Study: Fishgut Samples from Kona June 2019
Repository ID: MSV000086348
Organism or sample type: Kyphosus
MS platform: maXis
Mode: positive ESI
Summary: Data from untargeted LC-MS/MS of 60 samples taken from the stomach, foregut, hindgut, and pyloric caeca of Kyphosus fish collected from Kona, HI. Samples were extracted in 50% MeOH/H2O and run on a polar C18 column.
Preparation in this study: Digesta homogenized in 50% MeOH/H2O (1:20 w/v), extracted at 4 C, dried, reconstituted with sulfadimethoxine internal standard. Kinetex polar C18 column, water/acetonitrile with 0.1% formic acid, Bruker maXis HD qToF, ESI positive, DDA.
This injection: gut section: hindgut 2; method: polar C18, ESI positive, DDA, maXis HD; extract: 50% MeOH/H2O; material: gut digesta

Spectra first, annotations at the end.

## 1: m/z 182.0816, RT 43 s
91.055:100[C7H7+] 92.058:8 95.050:36[C6H7O+] 96.053:4 97.968:4 103.054:3[C8H7+] 106.065:5 107.049:13[C7H7O+] 117.059:4 118.067:4 119.050:53[C8H7O+] 120.053:6 120.081:5 121.089:34 123.044:44[C7H7O2+] 124.049:4 136.076:62[C8H10NO+] 137.080:6 147.045:10[C9H7O2+] 165.057:5 180.102:13
## 2: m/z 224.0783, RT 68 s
97.062:4 110.034:6[C4H4N3O+] 135.029:13 153.041:15[C5H5N4O2+] 161.046:11[C7H5N4O+] 178.073:100[C7H8N5O+] 179.057:9[C7H7N4O2+]
## 3: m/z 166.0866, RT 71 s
77.039:4 79.055:4[C6H7+ (*c1ccccc1)] 84.960:4 91.054:6[C7H7+ benzyl/tropylium] 93.070:7[C7H9+ (*Cc1ccccc1)] 103.055:86[C8H7+] 104.058:6 120.081:100[C8H10N+ phenylalanine immonium] 121.084:12
## 4: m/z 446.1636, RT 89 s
248.089:15 284.115:13[C13H18NO6+] 305.090:4[C15H15NO6+•] 347.096:25[C12H20NaO10+] 428.156:8[C17H27NNaO10+] 446.163:100[precursor]
## 5: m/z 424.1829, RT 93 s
100.075:14[C5H10NO+] 112.076:26[C6H10NO+] 145.051:4 164.069:7 196.097:27[C10H14NO3+] 197.099:6 208.097:100[C11H14NO3+] 226.109:49[C11H16NO4+] 227.111:5 244.118:50[C11H18NO5+] 245.121:8 388.159:11 406.172:24[C17H28NO10+]
## 6: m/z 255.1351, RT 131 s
82.065:3 84.081:8[C5H10N+] 85.084:3 96.083:5 120.081:17[C8H10N+] 122.060:3 130.088:3 131.086:5[C10H11+] 132.080:4[C9H10N+] 133.090:11 134.094:5 146.098:5[C10H12N+] 148.078:4 148.113:100[C10H14N+] 149.116:9 158.098:11[C11H12N+] 163.123:7[C10H15N2+] 164.107:4[C10H14NO+] 175.123:30[C11H15N2+] 176.107:4[C11H14NO+]
## 7: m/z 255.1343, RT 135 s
82.065:7[C5H8N+] 84.081:8[C5H10N+] 94.066:11[C6H8N+] 120.081:20[C8H10N+] 121.087:4[C5H13O3+] 122.061:8[C7H8NO+] 131.088:5 132.077:6 133.090:10 134.092:7 143.074:7 146.096:12[C10H12N+] 147.104:6 148.078:5 148.113:100[C10H14N+] 149.115:10 158.097:14[C11H12N+] 160.101:5 163.125:6 173.108:4[C11H13N2+] 175.123:35[C11H15N2+] 176.107:3
## 8: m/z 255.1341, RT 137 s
84.081:10[C5H10N+] 94.066:6[C6H8N+] 96.081:3 120.082:19[C8H10N+] 122.060:3 133.089:8 134.095:5 143.078:5 146.097:9[C10H12N+] 147.096:3 148.078:6 148.113:100[C10H14N+] 149.115:9 158.098:14 163.124:7[C10H15N2+] 175.124:33[C11H15N2+] 176.129:4
## 9: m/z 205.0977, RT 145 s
91.055:7[C7H7+] 115.054:26[C9H7+] 117.057:14[C8H7N+•] 118.065:100[C8H8N+ (*c1c[nH]c2ccccc12)] 119.068:7 130.065:17[C9H8N+ indolylmethyl (quinolinium)] 132.082:31 142.066:28[C10H8N+] 143.073:52[C10H9N+•] 144.080:43[C10H10N+] 145.082:5 146.060:87[C9H8NO+] 147.063:10 155.060:4 159.092:17[C10H11N2+ tryptophan immonium] 170.060:20[C11H8NO+] 171.064:4 188.071:9[C11H10NO2+]
## 10: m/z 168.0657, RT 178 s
82.031:5 84.960:25 94.067:9 122.061:63[C7H8NO+] 123.066:9 124.077:19[C7H10NO+] 140.071:10[C7H10NO2+] 150.056:23[C8H8NO2+] 151.060:4 168.067:100[precursor]
## 11: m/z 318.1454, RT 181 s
110.071:9[C5H8N3+] 116.070:7 130.066:31[C9H8N+] 157.076:100[C10H9N2+] 158.080:12 159.095:6 173.128:5 185.071:21[C11H9N2O+] 203.082:8[C11H11N2O2+] 300.132:14
## 12: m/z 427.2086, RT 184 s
104.055:10 105.071:7[C8H9+] 120.081:63[C8H10N+] 121.086:10 127.040:11[C6H7O3+] 129.098:6 130.067:7 132.080:11[C9H10N+] 136.076:7[C8H10NO+] 144.080:10[C10H10N+] 162.091:10[C10H12NO+] 171.084:9 182.065:7 196.097:14[C10H14NO3+] 198.093:41[C13H12NO+] 202.088:19[C12H12NO2+] 210.096:9 216.123:6[C10H18NO4+] 228.103:25[C14H14NO2+] 230.118:18[C14H16NO2+] 231.125:8 244.111:8 246.115:32[C17H14N2+•] 248.091:10 264.124:63[C14H18NO4+] 265.127:18 265.155:16[C14H21N2O3+] 297.159:17[C15H23NO5+•] 341.151:20[C19H21N2O4+] 343.166:100[C19H23N2O4+] 344.170:23 345.177:10 355.164:11[C17H25NO7+•] 373.177:26[C20H25N2O5+] 389.173:10 391.188:48[C20H27N2O6+]
## 13: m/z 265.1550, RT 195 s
86.099:7 93.071:5[C7H9+] 103.055:17[C8H7+] 116.071:16[C5H10NO2+] 120.081:100[C8H10N+] 121.085:12 149.061:6 166.085:7
## 14: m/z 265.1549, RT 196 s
103.055:5[C8H7+] 116.071:20[C5H10NO2+] 120.081:100[C8H10N+] 121.085:15 166.086:6[C9H12NO2+]
## 15: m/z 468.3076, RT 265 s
86.097:5[C5H12N+] 95.061:5[C5H7N2+] 109.105:2 110.072:45[C5H8N3+] 111.073:3 121.101:3[C9H13+] 155.107:2[C9H15O2+] 156.077:41[C6H10N3O2+] 157.078:2 277.214:2[C13H29N2O4+] 310.119:3 422.300:33 423.300:8 424.314:4 450.298:3[C24H40N3O5+] 468.307:100[precursor]
## 16: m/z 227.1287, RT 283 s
91.055:4 93.070:3 95.086:6[C7H11+] 105.070:5[C8H9+] 107.086:7[C8H11+] 119.087:5[C9H11+] 121.103:4 123.081:100[C8H11O+] 135.081:31[C9H11O+] 137.097:8[C9H13O+] 148.088:9 149.097:46[C10H13O+] 150.101:8 163.112:42[C11H15O+] 164.118:6 165.090:3 209.116:11
## 17: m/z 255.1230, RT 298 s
79.055:5[C6H7+] 93.070:5[C7H9+] 95.050:5[C6H7O+] 105.070:5[C8H9+] 107.085:7[C8H11+] 121.066:13[C8H9O+] 131.086:15[C10H11+] 135.081:100[C9H11O+] 136.084:9 137.060:8[C8H9O2+] 137.092:6 147.082:10[C10H11O+] 149.097:19[C10H13O+] 150.098:5 177.091:20[C11H13O2+] 178.095:5 193.087:6[C11H13O3+] 195.102:54[C11H15O3+] 196.104:8
## 18: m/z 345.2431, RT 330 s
81.072:6 93.071:12[C7H9+] 95.086:10[C7H11+] 97.066:6 105.070:28[C8H9+] 111.080:8[C7H11O+] 119.087:17 121.102:100[C9H13+] 122.105:8 123.081:10[C8H11O+] 131.086:5[C10H11+] 133.103:26 135.117:8[C10H15+] 145.101:9[C11H13+] 147.117:11[C11H15+] 157.101:9[C12H13+] 158.110:6 159.116:13 161.134:7[C12H17+] 163.116:5 165.127:5[C11H17O+] 171.118:9[C13H15+] 172.125:6 173.133:15[C13H17+] 175.112:6[C12H15O+] 179.143:22[C12H19O+] 183.175:8[C12H23O+] 185.133:6[C14H17+] 189.128:18[C13H17O+] 207.138:15[C13H19O2+] 208.143:5 211.144:6 223.148:6 240.233:32 241.236:12 345.240:14[precursor]

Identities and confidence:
1 (182.0816): Formula C9H11NO3, ion [M+H]+. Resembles Tyrosine (NC(Cc1ccc(O)cc1)C(=O)O) but not peak for peak; possibly an isomer. Class: Organic acids and derivatives / Carboxylic acids and derivatives.
2 (224.0783): Ion C8H10N5O3+, likely [M+H]+ of C8H9N5O3; structure open.
Candidates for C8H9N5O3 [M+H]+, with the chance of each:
47% 2-[(6-oxo-1,7-dihydropurin-2-yl)amino]propanoic acid, CC(Nc1nc2nc[nH]c2c(=O)[nH]1)C(=O)O
8% N2-Carboxyethyl-guanine, O=C(O)CCNc1nc2nc[nH]c2c(=O)[nH]1
45% something else
3 (166.0866): C9H11NO2, seen as [M+H]+. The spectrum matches Phenylalanine, c1cccc(CC(N)C(=O)O)c1 (MSI level 2).
4 (446.1636): Ion C17H29NNaO11+, likely [M+Na]+ of C17H29NO11; structure open.
Candidates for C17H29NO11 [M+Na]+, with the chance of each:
40% Neolinustatin, CCC(C)(C#N)OC1OC(COC2OC(CO)C(O)C(O)C2O)C(O)C(O)C1O
3% C=CCN(C(C)=O)C1OC(CO)C(OC2OC(CO)C(O)C(O)C2O)C(O)C1O
57% something else
5 (424.1829): Ion C17H30NO11+, likely [M+H]+ of C17H29NO11; structure open. (p = 0.99)
6 (255.1351): Ion C12H19N2O4+, likely [M+H]+ of C12H18N2O4; structure open. (p = 0.90).
Candidates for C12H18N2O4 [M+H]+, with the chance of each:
30% pyrraline, NC(CCCCn1c(C=O)ccc1CO)C(=O)O
70% something else
7 (255.1343): Ion C12H19N2O4+, likely [M+H]+ of C12H18N2O4; structure open.
Candidates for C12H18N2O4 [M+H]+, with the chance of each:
30% pyrraline, NC(CCCCn1c(C=O)ccc1CO)C(=O)O
70% something else
8 (255.1341): Ion C12H19N2O4+, likely [M+H]+ of C12H18N2O4; structure open.
Candidates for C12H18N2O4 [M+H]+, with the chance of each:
30% pyrraline, NC(CCCCn1c(C=O)ccc1CO)C(=O)O
70% something else
9 (205.0977): [M+H]+, C11H12N2O2, NC(Cc1c[nH]c2ccccc12)C(=O)O, Tryptophan [level 2]. Belongs to Indoles and derivatives.
10 (168.0657): Ion C8H10NO3+, likely [M+H]+ of C8H9NO3; structure open. (p = 0.99).
Candidates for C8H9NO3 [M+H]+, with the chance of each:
23% Pyridoxal, Cc1ncc(CO)c(C=O)c1O
5% 2-hydroxy-3-pyridin-3-ylpropanoic acid, O=C(O)C(O)Cc1cccnc1
72% something else
11 (318.1454): Tentative composition C16H20N3O4+. (p = 0.70).
Candidates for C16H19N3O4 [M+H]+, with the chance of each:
10% Polanrazine F, CC(C)C1(O)N=C(O)C(O)(Cc2c[nH]c3ccccc23)N=C1O
5% CC(CO)C1NC(=O)C2CC3(O)c4ccccc4NC3N2C1=O (in silico)
85% something else
12 (427.2086): Ion C20H31N2O8+, likely [M+H]+ of C20H30N2O8; structure open. Class: Carboxylic acids and derivatives.
Candidates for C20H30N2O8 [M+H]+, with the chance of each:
13% CC(C)C(NC(=O)C(Cc1ccccc1)NCC(=O)C(O)C(O)C(O)CO)C(=O)O (in silico)
87% something else
13 (265.1550): Ion C14H21N2O3+, likely [M+H]+ of C14H20N2O3; structure open. Class: Carboxylic acids and derivatives.
14 (265.1549): Ion C14H21N2O3+, likely [M+H]+ of C14H20N2O3; structure open.
15 (468.3076): Ion C24H42N3O6+, likely [M+H]+ of C24H41N3O6; structure open.
16 (227.1287): Ion C12H19O4+, likely [M+H]+ of C12H18O4; structure open.
Candidates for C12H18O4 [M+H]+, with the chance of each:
10% 12-hydroxyjasmonic acid, O=C(O)CC1CCC(=O)C1CC=CCCO
3% Cc1c(CCC(=O)O)oc(CC(C)O)c1C (in silico)
87% something else
17 (255.1230): Ion C13H19O5+, likely [M+H]+ of C13H18O5; structure open. (p = 0.92).
Candidates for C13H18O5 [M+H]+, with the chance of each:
26% 3,4-dimethyl-5-carboxyethyl-2-furanbutanoic acid, Cc1c(CCCC(=O)O)oc(CCC(=O)O)c1C
11% 4-methyl-5-carboxyethyl-2-furanpentanoic acid, Cc1cc(CCCCC(=O)O)oc1CCC(=O)O
9% CC1CCC2CC(=O)OC3OC4CCC1C23OO4
5% CC12CCC3CCCC4CC(=O)OC(O1)C34OO2
4% CC12OCCC3(CCCC4CC(=O)OCC43O1)O2
45% something else
18 (345.2431): Composition C22H33O3+; not identified further.
